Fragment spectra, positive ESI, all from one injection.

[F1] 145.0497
99.0445 (Intensität 100) = C5H7O2+ (CH2O2 lost)
71.0497 (Intensität 41) = C4H7O+ (C2H2O3 lost)
145.0482 (Intensität 23) = C6H9O4+ precursor
127.0391 (Intensität 20) = C6H7O3+ (H2O lost)
100.1124 (Intensität 17)
81.0339 (Intensität 15) = C5H5O+ (CH2O2 + H2O lost)
122.0191 (Intensität 12)
117.0701 (Intensität 9)
121.9666 (Intensität 8)
130.0776 (Intensität 6)
57.0342 (Intensität 6) = C3H5O+ (C3H4O3 lost)
53.0394 (Intensität 6) = C4H5+ (C2H4O4 lost)
85.0290 (Intensität 5) = C4H5O2+ (C2H4O2 lost)
55.0187 (Intensität 5) = C3H3O+ (C3H6O3 lost)
75.0834 (Intensität 4)
119.9990 (Intensität 4)
Call: Composition C6H9O4+; not identified further. May be an in-source fragment. Retention time: 146 s.

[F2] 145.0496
99.0445 (Intensität 100) = C5H7O2+ (CH2O2 lost)
71.0498 (Intensität 40) = C4H7O+ (C2H2O3 lost)
127.0394 (Intensität 20) = C6H7O3+ (H2O lost)
100.1123 (Intensität 17)
122.0195 (Intensität 15)
121.9667 (Intensität 12)
81.0340 (Intensität 11) = C5H5O+ (CH2O2 + H2O lost)
85.0289 (Intensität 10) = C4H5O2+ (C2H4O2 lost)
145.0501 (Intensität 10) = C6H9O4+ precursor
53.0393 (Intensität 7) = C4H5+ (C2H4O4 lost)
57.0343 (Intensität 6) = C3H5O+ (C3H4O3 lost)
105.0701 (Intensität 5)
117.0702 (Intensität 4)
109.0894 (Intensität 4)
59.9412 (Intensität 3)
Call: Composition C6H9O4+; not identified further. May be an in-source fragment. Retention time: 156 s.

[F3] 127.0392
109.0287 (Intensität 100) = C6H5O2+ (H2O lost)
127.0393 (Intensität 93) = C6H7O3+ precursor
81.0341 (Intensität 59) = C5H5O+ (CH2O2 lost)
71.0496 (Intensität 13) = C4H7O+ (C2O2 lost)
55.0185 (Intensität 10) = C3H3O+ (C3H4O2 lost)
53.0393 (Intensität 9) = C4H5+ (C2H2O3 lost)
99.0445 (Intensität 5) = C5H7O2+ (CO lost)
110.0238 (Intensität 5)
69.0342 (Intensität 4)
116.9662 (Intensität 4)
Call: Composition C6H7O3+; not identified further. Retention time: 166 s.

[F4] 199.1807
74.0971 (Intensität 100) = C4H12N+
100.0761 (Intensität 26) = C5H10NO+ (C6H13N lost)
199.1806 (Intensität 19) = C11H23N2O+ precursor
83.0860 (Intensität 8) = C6H11+
72.0449 (Intensität 5) = C3H6NO+
194.9435 (Intensität 5)
Call: Likely formula C11H22N2O ([M+H]+, ion C11H23N2O+). Class: Organic carbonic acids and derivatives. Retention time: 151 s.
Structure candidates for C11H22N2O [M+H]+, most likely first: 0.20 3-cyclohexyl-1,1-diethylurea, CCN(CC)C(=O)NC1CCCCC1; 0.80 other

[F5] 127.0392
109.0287 (Intensität 100) = C6H5O2+ (H2O lost)
127.0392 (Intensität 97) = C6H7O3+ precursor
81.0340 (Intensität 51) = C5H5O+ (CH2O2 lost)
53.0393 (Intensität 14) = C4H5+ (C2H2O3 lost)
71.0497 (Intensität 11) = C4H7O+ (C2O2 lost)
55.0185 (Intensität 10) = C3H3O+ (C3H4O2 lost)
99.0444 (Intensität 9) = C5H7O2+ (CO lost)
116.9662 (Intensität 7)
69.0340 (Intensität 5) = C4H5O+ (C2H2O2 lost)
97.9426 (Intensität 3)
Call: Composition C6H7O3+; not identified further. Retention time: 154 s.

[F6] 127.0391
109.0287 (Intensität 100) = C6H5O2+ (H2O lost)
127.0392 (Intensität 99) = C6H7O3+ precursor
81.0341 (Intensität 55) = C5H5O+ (CH2O2 lost)
53.0393 (Intensität 11) = C4H5+ (C2H2O3 lost)
71.0496 (Intensität 11) = C4H7O+ (C2O2 lost)
55.0184 (Intensität 8) = C3H3O+ (C3H4O2 lost)
99.0447 (Intensität 6) = C5H7O2+ (CO lost)
116.9660 (Intensität 6)
57.0343 (Intensität 5) = C3H5O+ (C3H2O2 lost)
67.9355 (Intensität 4)
86.0967 (Intensität 4)
55.0550 (Intensität 3)
81.0704 (Intensität 3)
Call: Composition C6H7O3+; not identified further. Retention time: 149 s.

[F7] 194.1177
138.0551 (Intensität 100) = C7H8NO2+ (C4H8 lost)
194.1177 (Intensität 68) = C11H16NO2+ precursor
149.0598 (Intensität 18) = C9H9O2+ (C2H7N lost)
177.0912 (Intensität 17) = C11H13O2+ (NH3 lost)
135.0446 (Intensität 14) = C8H7O2+ (C3H9N lost)
176.0707 (Intensität 11)
110.0605 (Intensität 9) = C6H8NO+ (C5H8O lost)
176.1074 (Intensität 9) = C11H14NO+ (H2O lost)
166.1228 (Intensität 8) = C10H16NO+ (CO lost)
148.0760 (Intensität 6) = C9H10NO+ (C2H6O lost)
89.9061 (Intensität 5)
50.0458 (Intensität 5)
56.0502 (Intensität 5) = C3H6N+
96.0139 (Intensität 5)
Call: Composition C11H16NO2+; not identified further. Retention time: 154 s.

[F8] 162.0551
118.0653 (Intensität 100) = C8H8N+ (CO2 lost)
162.0549 (Intensität 48) = C9H8NO2+ precursor
144.0444 (Intensität 17) = C9H6NO+ (H2O lost)
116.0497 (Intensität 8) = C8H6N+ (CH2O2 lost)
91.0546 (Intensität 5) = C7H7+ (C2HNO2 lost)
134.0596 (Intensität 4) = C8H8NO+ (CO lost)
138.9862 (Intensität 4)
Call: Neutral formula C9H7NO2 ([M+H]+); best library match Indole-3-carboxylic acid, SMILES O=C(O)c1c[nH]c2ccccc12. Class: Organoheterocyclic compounds > Indoles and derivatives. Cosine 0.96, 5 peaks. Retention time: 144 s.

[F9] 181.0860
135.0804 (Intensität 100) = C9H11O+ (CH2O2 lost)
107.0860 (Intensität 38) = C8H11+ (C2H2O3 lost)
181.0854 (Intensität 37) = C10H13O3+ precursor
57.0342 (Intensität 36) = C3H5O+
95.0494 (Intensität 23) = C6H7O+ (C4H6O2 lost)
125.0599 (Intensität 22) = C7H9O2+ (C3H4O lost)
93.0703 (Intensität 12) = C7H9+ (C3H4O3 lost)
121.0648 (Intensität 12) = C8H9O+ (C2H4O2 lost)
117.0700 (Intensität 11) = C9H9+ (CH2O2 + H2O lost)
69.0342 (Intensität 8) = C4H5O+
115.9702 (Intensität 8)
97.0647 (Intensität 8) = C6H9O+ (C4H4O2 lost)
138.9857 (Intensität 8)
55.0549 (Intensität 8) = C4H7+
79.0547 (Intensität 7) = C6H7+
99.0445 (Intensität 7) = C5H7O2+ (C5H6O lost)
163.0756 (Intensität 7) = C10H11O2+ (H2O lost)
107.0493 (Intensität 5) = C7H7O+ (C3H6O2 lost)
Call: Composition C10H13O3+; not identified further. Retention time: 162 s.

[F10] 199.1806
74.0970 (Intensität 100) = C4H12N+
100.0762 (Intensität 28) = C5H10NO+ (C6H13N lost)
199.1805 (Intensität 22) = C11H23N2O+ precursor
83.0860 (Intensität 7) = C6H11+
72.0450 (Intensität 4) = C3H6NO+
194.9440 (Intensität 4)
69.0705 (Intensität 3)
Call: Likely formula C11H22N2O ([M+H]+, ion C11H23N2O+). Class: Organic carbonic acids and derivatives. Retention time: 145 s.
Structure candidates for C11H22N2O [M+H]+, most likely first: 0.20 3-cyclohexyl-1,1-diethylurea, CCN(CC)C(=O)NC1CCCCC1; 0.80 other

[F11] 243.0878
243.0877 (Intensität 100) = C12H11N4O2+ precursor
172.0871 (Intensität 27) = C10H10N3+ (C2HNO2 lost)
216.0763 (Intensität 24) = C11H10N3O2+ (HCN lost)
222.8509 (Intensität 14)
86.0967 (Intensität 5)
200.0813 (Intensität 4) = C11H10N3O+ (HNCO lost)
114.0386 (Intensität 4)
Call: lumichrome, Cc1cc2nc3[nH]c(=O)[nH]c(=O)c3nc2cc1C; C12H10N4O2, [M+H]+. No standard was run. Class: Pteridines and derivatives. Retention time: 167 s.
Structure candidates for C12H10N4O2 [M+H]+, most likely first: 0.90 lumichrome, Cc1cc2nc3[nH]c(=O)[nH]c(=O)c3nc2cc1C; 0.10 other

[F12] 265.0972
265.0970 (Intensität 100) = C16H13N2O2+ precursor
206.0843 (Intensität 20) = C14H10N2+•
247.0862 (Intensität 14) = C16H11N2O+ (H2O lost)
185.0960 (Intensität 7)
217.0865 (Intensität 6)
207.0917 (Intensität 4) = C14H11N2+ (C2H2O2 lost)
219.0901 (Intensität 3)
235.0937 (Intensität 3)
105.0698 (Intensität 2) = C8H9+
157.1012 (Intensität 2)
177.9017 (Intensität 2)
75.0700 (Intensität 1)
Call: Likely formula C16H12N2O2 ([M+H]+, ion C16H13N2O2+). Retention time: 162 s.
Structure candidates for C16H12N2O2 [M+H]+, most likely first: 0.25 [2-(9H-pyrido[3,4-b]indol-1-yl)furan-3-yl]methanol, OCc1ccoc1-c1nccc2c1[nH]c1ccccc12; 0.17 Perlolyrine, OCc1ccc(-c2nccc3c2[nH]c2ccccc23)o1; 0.08 OCc1ccc(-c2nccc3[nH]c4ccccc4c23)o1; 0.03 [1-(furan-3-yl)-9H-pyrido[3,4-b]indol-6-yl]methanol, OCc1ccc2[nH]c3c(-c4ccoc4)nccc3c2c1; 0.47 other

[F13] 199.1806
74.0970 (Intensität 100) = C4H12N+
100.0762 (Intensität 32) = C5H10NO+ (C6H13N lost)
199.1803 (Intensität 20) = C11H23N2O+ precursor
72.0451 (Intensität 6) = C3H6NO+
83.0860 (Intensität 5) = C6H11+
194.9436 (Intensität 4)
69.0706 (Intensität 3)
Call: Likely formula C11H22N2O ([M+H]+, ion C11H23N2O+). Class: Organic carbonic acids and derivatives. Retention time: 162 s.
Structure candidates for C11H22N2O [M+H]+, most likely first: 0.20 3-cyclohexyl-1,1-diethylurea, CCN(CC)C(=O)NC1CCCCC1; 0.80 other

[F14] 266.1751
135.0805 (Intensität 100) = C9H11O+
152.1072 (Intensität 40) = C9H14NO+
117.0702 (Intensität 30) = C9H9+
94.0658 (Intensität 25) = C6H8N+
93.0703 (Intensität 15) = C7H9+
248.0925 (Intensität 11)
224.2653 (Intensität 11)
107.0857 (Intensität 8) = C8H11+
134.0964 (Intensität 8) = C9H12N+
178.0863 (Intensität 7) = C10H12NO2+ (C5H12O lost)
207.0866 (Intensität 7)
132.1018 (Intensität 6) = C6H14NO2+
70.0658 (Intensität 6) = C4H8N+
79.0549 (Intensität 6) = C6H7+
69.0707 (Intensität 5) = C5H9+
220.0966 (Intensität 4)
217.0766 (Intensität 4)
221.1361 (Intensität 4)
Call: Composition C15H24NO3+; not identified further. Retention time: 163 s.

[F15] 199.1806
74.0970 (Intensität 100) = C4H12N+
100.0760 (Intensität 31) = C5H10NO+ (C6H13N lost)
199.1807 (Intensität 22) = C11H23N2O+ precursor
69.0706 (Intensität 11) = C5H9+
194.9429 (Intensität 7)
83.0859 (Intensität 6) = C6H11+
72.0448 (Intensität 5) = C3H6NO+
157.1008 (Intensität 3)
Call: Likely formula C11H22N2O ([M+H]+, ion C11H23N2O+). Class: Organic carbonic acids and derivatives. Retention time: 156 s.
Structure candidates for C11H22N2O [M+H]+, most likely first: 0.20 3-cyclohexyl-1,1-diethylurea, CCN(CC)C(=O)NC1CCCCC1; 0.80 other

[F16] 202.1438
72.0814 (Intensität 100) = C4H10N+
118.0865 (Intensität 61) = C5H12NO2+ (C5H8O lost)
57.0706 (Intensität 36) = C4H9+
85.0653 (Intensität 26) = C5H9O+
86.0965 (Intensität 7) = C5H12N+
71.0495 (Intensität 7) = C4H7O+
88.0759 (Intensität 4) = C4H10NO+
184.1329 (Intensität 4) = C10H18NO2+ (H2O lost)
70.0658 (Intensität 4) = C4H8N+
55.0546 (Intensität 4) = C4H7+
156.1380 (Intensität 3)
Call: Likely formula C10H19NO3 ([M+H]+, ion C10H20NO3+). Class: Carboxylic acids and derivatives. Retention time: 153 s.
Structure candidates for C10H19NO3 [M+H]+, most likely first: 0.07 3-methyl-2-(2-methylbutanoylamino)butanoic acid, CCC(C)C(=O)NC(C(=O)O)C(C)C (in silico); 0.04 CC(C)CC(=O)NC(C(=O)O)C(C)C; 0.89 other

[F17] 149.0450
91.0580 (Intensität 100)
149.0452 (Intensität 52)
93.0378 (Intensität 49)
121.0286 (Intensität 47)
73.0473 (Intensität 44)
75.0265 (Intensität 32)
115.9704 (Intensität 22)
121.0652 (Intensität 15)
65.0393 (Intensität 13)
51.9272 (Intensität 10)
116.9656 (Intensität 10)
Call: Unknown. Retention time: 147 s.

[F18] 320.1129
260.0916 (Intensität 100) = C14H14NO4+ (C2H4O2 lost)
218.2205 (Intensität 30)
232.0963 (Intensität 12) = C13H14NO3+ (C3H4O3 lost)
260.0614 (Intensität 6)
246.0764 (Intensität 6) = C13H12NO4+ (C3H6O2 lost)
242.0816 (Intensität 4) = C14H12NO3+ (C2H6O3 lost)
274.1060 (Intensität 4)
204.0651 (Intensität 3)
301.1452 (Intensität 3)
303.3158 (Intensität 3)
Call: Likely formula C16H17NO6 ([M+H]+, ion C16H18NO6+). Retention time: 165 s.
Structure candidates for C16H17NO6 [M+H]+, most likely first: 0.10 COC1=CC(=O)c2c(c(COC(C)=O)c3n2CCCC3O)C1=O; 0.90 other

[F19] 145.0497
99.0445 (Intensität 100) = C5H7O2+ (CH2O2 lost)
71.0498 (Intensität 38) = C4H7O+ (C2H2O3 lost)
127.0393 (Intensität 21) = C6H7O3+ (H2O lost)
121.9665 (Intensität 18)
122.0194 (Intensität 15)
100.1125 (Intensität 14)
117.0701 (Intensität 14)
145.0498 (Intensität 13) = C6H9O4+ precursor
81.0342 (Intensität 9) = C5H5O+ (CH2O2 + H2O lost)
53.0394 (Intensität 7) = C4H5+ (C2H4O4 lost)
85.0288 (Intensität 7) = C4H5O2+ (C2H4O2 lost)
105.0700 (Intensität 6)
90.9111 (Intensität 5)
57.0342 (Intensität 5) = C3H5O+ (C3H4O3 lost)
62.9294 (Intensität 4)
124.9690 (Intensität 4)
64.9926 (Intensität 4)
Call: Composition C6H9O4+; not identified further. May be an in-source fragment. Retention time: 161 s.

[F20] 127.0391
127.0391 (Intensität 100) = C6H7O3+ precursor
109.0286 (Intensität 97) = C6H5O2+ (H2O lost)
81.0340 (Intensität 51) = C5H5O+ (CH2O2 lost)
53.0392 (Intensität 12) = C4H5+ (C2H2O3 lost)
71.0497 (Intensität 12) = C4H7O+ (C2O2 lost)
55.0185 (Intensität 8) = C3H3O+ (C3H4O2 lost)
99.0446 (Intensität 6) = C5H7O2+ (CO lost)
116.9659 (Intensität 4)
57.0340 (Intensität 3)
81.0703 (Intensität 3)
Call: Composition C6H7O3+; not identified further. Retention time: 160 s.

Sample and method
Organisms in the study include: Botrytis cinerea, Bacillus subtilis
Acquired on: Q Exactive HF
This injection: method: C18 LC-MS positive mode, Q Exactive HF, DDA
Project: Botrytis-Bacillus - Interaction
